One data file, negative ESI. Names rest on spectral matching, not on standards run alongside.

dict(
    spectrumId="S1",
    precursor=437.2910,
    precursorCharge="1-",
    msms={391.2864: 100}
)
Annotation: Ion formula C25H41O6-; adduct and structure open. Estimated probability 1.00. tR 3.5 min.
Assigned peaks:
  m/z 391.2864 C24H39O4-

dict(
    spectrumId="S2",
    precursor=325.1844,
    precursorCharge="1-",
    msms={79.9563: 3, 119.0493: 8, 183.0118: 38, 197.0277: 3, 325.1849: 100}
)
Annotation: Likely formula C18H30O3S ([M-H]-, ion C18H29O3S-). Likely class: Benzene and substituted derivatives. Estimated probability 0.97. tR 2.7 min.
Assigned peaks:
  m/z 325.1849 C18H29O3S- (precursor)
  m/z 197.0277 C9H9O3S-
  m/z 183.0118 C8H7O3S-
Chance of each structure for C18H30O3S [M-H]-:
  4-dodecan-3-ylbenzenesulfonic acid, CCCCCCCCCC(CC)c1ccc(S(=O)(=O)O)cc1 (17%)
  4-dodecan-6-ylbenzenesulfonic acid, CCCCCCC(CCCCC)c1ccc(S(=O)(=O)O)cc1 (12%)
  4-dodecan-2-ylbenzenesulfonic acid, CCCCCCCCCCC(C)c1ccc(S(=O)(=O)O)cc1 (6%)
  Dodecylbenzenesulfonic acid, CCCCCCCCCCCCc1ccc(S(=O)(=O)O)cc1 (5%)
  none of these (60%)

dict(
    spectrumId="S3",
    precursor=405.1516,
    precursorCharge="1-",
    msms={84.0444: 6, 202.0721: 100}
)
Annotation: Ion formula C16H25N2O10-; adduct and structure open. Estimated probability 0.98. tR 7.9 min.
Assigned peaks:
  m/z 202.0721 C8H12NO5-

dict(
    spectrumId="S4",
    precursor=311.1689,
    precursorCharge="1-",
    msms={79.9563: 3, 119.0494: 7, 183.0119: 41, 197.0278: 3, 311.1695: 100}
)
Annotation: [M-H]- of C11-LAS (C17H28O3S); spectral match. CCCCCCC(CCCC)c1ccc(S(=O)(=O)O)cc1 The spectrum does not place double bonds or branches. Compound class: Benzenoids / Benzene and substituted derivatives. tR 2.7 min.
Assigned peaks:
  m/z 311.1695 C17H27O3S- (precursor)
  m/z 197.0278 C9H9O3S-
  m/z 183.0119 C8H7O3S-

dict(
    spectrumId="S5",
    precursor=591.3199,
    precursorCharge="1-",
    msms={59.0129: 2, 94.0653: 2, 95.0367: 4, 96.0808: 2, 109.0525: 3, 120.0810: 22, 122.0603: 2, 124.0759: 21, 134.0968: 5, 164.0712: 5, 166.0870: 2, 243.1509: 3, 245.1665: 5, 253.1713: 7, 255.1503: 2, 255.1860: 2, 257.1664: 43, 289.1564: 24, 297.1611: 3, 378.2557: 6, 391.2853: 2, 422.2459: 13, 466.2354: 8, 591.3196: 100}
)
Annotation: Likely formula C33H44N4O6 ([M-H]-, ion C33H43N4O6-). Likely class: Tetrapyrroles and derivatives. Estimated probability 0.98. tR 3.5 min.
Assigned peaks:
  m/z 591.3196 C33H43N4O6- (precursor)
  m/z 466.2354 C26H32N3O5-
  m/z 422.2459 C25H32N3O3-
  m/z 378.2557 C24H32N3O-
  m/z 297.1611 C18H21N2O2-
  m/z 289.1564 C16H21N2O3-
  m/z 257.1664 C16H21N2O-
  m/z 255.1503 C16H19N2O-
  m/z 253.1713 C17H21N2-
  m/z 245.1665 C15H21N2O-
  m/z 243.1509 C15H19N2O-
  m/z 166.0870 C9H12NO2-
  m/z 164.0712 C9H10NO2-
  m/z 124.0759 C5H8N4-•
  m/z 109.0525 C4H5N4-
Chance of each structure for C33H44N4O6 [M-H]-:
  Urobilinogen, CCC1=C(C)C(Cc2[nH]c(Cc3[nH]c(CC4NC(=O)C(C)=C4CC)c(C)c3CCC(=O)O)c(CCC(=O)O)c2C)NC1=O (43%)
  CCC1=C(C)C(Cc2[nH]c(Cc3[nH]c(CC4NC(=O)C(CC)=C4C)c(C)c3CCC(=O)O)c(CCC(=O)O)c2C)NC1=O (6%)
  none of these (51%)

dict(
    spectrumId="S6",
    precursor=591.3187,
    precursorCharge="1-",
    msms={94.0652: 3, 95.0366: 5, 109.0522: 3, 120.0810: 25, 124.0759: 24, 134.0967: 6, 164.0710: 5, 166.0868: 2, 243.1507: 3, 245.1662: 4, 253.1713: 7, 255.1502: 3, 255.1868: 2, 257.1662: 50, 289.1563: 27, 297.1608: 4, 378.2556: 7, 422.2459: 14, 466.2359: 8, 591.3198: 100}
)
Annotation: Likely formula C33H44N4O6 ([M-H]-, ion C33H43N4O6-). Likely class: Tetrapyrroles and derivatives. Estimated probability 0.98. tR 3.4 min.
Assigned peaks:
  m/z 591.3198 C33H43N4O6- (precursor)
  m/z 466.2359 C26H32N3O5-
  m/z 422.2459 C25H32N3O3-
  m/z 378.2556 C24H32N3O-
  m/z 297.1608 C18H21N2O2-
  m/z 289.1563 C16H21N2O3-
  m/z 257.1662 C16H21N2O-
  m/z 255.1868 C17H23N2-
  m/z 255.1502 C16H19N2O-
  m/z 253.1713 C17H21N2-
  m/z 245.1662 C15H21N2O-
  m/z 243.1507 C15H19N2O-
  m/z 166.0868 C9H12NO2-
  m/z 124.0759 C5H8N4-•
  m/z 109.0522 C4H5N4-
Chance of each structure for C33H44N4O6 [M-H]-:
  Urobilinogen, CCC1=C(C)C(Cc2[nH]c(Cc3[nH]c(CC4NC(=O)C(C)=C4CC)c(C)c3CCC(=O)O)c(CCC(=O)O)c2C)NC1=O (43%)
  CCC1=C(C)C(Cc2[nH]c(Cc3[nH]c(CC4NC(=O)C(CC)=C4C)c(C)c3CCC(=O)O)c(CCC(=O)O)c2C)NC1=O (6%)
  none of these (51%)

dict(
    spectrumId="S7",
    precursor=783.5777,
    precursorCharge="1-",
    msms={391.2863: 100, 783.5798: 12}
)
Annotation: Ion formula C48H79O8-; adduct and structure open. Likely class: Steroids and steroid derivatives. Another ion of the same compound would help confirm this. Estimated probability 0.98. tR 3.4 min.
Assigned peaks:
  m/z 783.5798 C48H79O8- (precursor)
  m/z 391.2863 C24H39O4-

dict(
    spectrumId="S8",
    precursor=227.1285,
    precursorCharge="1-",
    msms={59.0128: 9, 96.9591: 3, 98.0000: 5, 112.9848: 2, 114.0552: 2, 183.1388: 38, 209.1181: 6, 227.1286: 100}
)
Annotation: Ion formula C12H19O4-; adduct and structure open. May be an in-source fragment. Estimated probability 0.97. tR 3.6 min.
Assigned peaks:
  m/z 227.1286 C12H19O4- (precursor)
  m/z 209.1181 C12H17O3-
  m/z 183.1388 C11H19O2-

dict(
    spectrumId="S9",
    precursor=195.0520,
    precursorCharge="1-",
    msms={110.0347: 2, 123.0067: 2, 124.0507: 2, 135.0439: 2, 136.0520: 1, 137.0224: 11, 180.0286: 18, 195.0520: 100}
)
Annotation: Likely formula C7H8N4O3 ([M-H]-, ion C7H7N4O3-). Estimated probability 0.97. tR 5.6 min.
Assigned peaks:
  m/z 195.0520 C7H7N4O3- (precursor)
  m/z 180.0286 C6H4N4O3-•
  m/z 137.0224 C5H3N3O2-•
  m/z 136.0520 C6H6N3O-
  m/z 135.0439 C6H5N3O-•
  m/z 123.0067 C4HN3O2-•
Chance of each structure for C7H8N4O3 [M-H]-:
  1,7-dimethyluric acid, Cn1c(=O)[nH]c2[nH]c(=O)n(C)c2c1=O (39%)
  6,8-dihydroxy-3,7-dimethylpurin-2-one, Cn1c(=O)[nH]c(=O)c2c1[nH]c(=O)n2C (7%)
  3-hydroxy-1,8-dimethyl-7H-purine-2,6-dione, Cc1nc2c([nH]1)c(=O)n(C)c(=O)n2O (5%)
  1,9-dimethyluric acid, Cn1c(=O)[nH]c2c([nH]c(=O)n2C)c1=O (3%)
  none of these (46%)

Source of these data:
Sample origin: Homo sapiens
Mass spectrometer: Thermo Q Exactive HF hybrid Orbitrap
Study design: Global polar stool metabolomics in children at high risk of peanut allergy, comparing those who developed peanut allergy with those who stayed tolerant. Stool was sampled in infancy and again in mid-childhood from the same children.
Material: feces
Clinical group: peanut allergic
Sample metadata: allergic infant: Allergic 8 yrs; chromatography: HILIC; SeQuant ZIC-pHILIC (150 x 2.1 mm,5um)
Dataset: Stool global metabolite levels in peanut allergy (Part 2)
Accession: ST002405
